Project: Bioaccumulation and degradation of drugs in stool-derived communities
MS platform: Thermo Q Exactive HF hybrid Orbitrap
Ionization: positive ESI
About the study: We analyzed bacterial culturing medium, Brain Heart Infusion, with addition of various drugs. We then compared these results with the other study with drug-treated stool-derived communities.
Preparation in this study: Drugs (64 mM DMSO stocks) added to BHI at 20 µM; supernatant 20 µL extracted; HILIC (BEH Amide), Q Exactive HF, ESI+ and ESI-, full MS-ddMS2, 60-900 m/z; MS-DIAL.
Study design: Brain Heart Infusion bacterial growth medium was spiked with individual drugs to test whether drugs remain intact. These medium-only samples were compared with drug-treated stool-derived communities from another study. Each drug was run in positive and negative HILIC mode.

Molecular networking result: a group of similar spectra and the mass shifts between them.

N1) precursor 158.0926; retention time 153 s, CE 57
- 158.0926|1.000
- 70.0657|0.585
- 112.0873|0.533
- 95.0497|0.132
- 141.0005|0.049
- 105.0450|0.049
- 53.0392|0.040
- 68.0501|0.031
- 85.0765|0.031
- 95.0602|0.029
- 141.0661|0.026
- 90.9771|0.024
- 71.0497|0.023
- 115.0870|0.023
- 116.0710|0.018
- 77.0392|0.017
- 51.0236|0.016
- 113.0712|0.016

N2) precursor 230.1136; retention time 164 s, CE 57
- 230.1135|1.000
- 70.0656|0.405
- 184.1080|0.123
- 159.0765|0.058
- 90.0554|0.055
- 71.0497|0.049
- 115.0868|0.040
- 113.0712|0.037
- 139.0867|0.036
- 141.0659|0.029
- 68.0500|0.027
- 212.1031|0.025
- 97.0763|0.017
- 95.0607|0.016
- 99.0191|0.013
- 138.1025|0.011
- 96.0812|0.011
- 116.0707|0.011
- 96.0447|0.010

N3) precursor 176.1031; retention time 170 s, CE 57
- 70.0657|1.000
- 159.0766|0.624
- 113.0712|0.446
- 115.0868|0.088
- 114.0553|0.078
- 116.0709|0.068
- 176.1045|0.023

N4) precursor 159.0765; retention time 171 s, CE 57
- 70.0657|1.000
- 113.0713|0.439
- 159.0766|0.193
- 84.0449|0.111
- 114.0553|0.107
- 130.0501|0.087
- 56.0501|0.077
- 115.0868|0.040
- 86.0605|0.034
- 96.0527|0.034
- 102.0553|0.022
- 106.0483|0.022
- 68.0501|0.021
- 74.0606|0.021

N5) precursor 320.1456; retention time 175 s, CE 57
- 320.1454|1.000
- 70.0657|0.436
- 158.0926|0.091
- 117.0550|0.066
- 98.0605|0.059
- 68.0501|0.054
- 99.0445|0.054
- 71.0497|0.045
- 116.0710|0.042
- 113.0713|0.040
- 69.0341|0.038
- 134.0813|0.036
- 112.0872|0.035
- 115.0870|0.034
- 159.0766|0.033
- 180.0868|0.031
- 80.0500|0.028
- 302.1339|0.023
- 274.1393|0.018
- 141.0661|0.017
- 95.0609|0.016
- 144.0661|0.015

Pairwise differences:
N3 vs N4: delta m/z 17.0265, +H3N
N2 vs N3: delta m/z 54.0106, +C3H2O
N4 vs N1: delta m/z 0.9839, +O -HN
N5 vs N2: delta m/z 90.0320, +C3H6O3

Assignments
N3: Neutral formula C6H13N3O3 ([M+H]+); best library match Citrulline, SMILES NC(=O)NCCCC(N)C(=O)O.
N4: Ion formula C6H11N2O3+; adduct and structure open. Class: Carboxylic acids and derivatives.
N2: Ion formula C9H16N3O4+; adduct and structure open. Class: Carboxylic acids and derivatives.
N1: C6H12N3O2+; most likely C6H11N3O2 as [M+H]+. No structure assigned. Class: Carboxylic acids and derivatives.
N5: C12H22N3O7+; most likely C12H21N3O7 as [M+H]+. No structure assigned. Class: Carboxylic acids and derivatives.
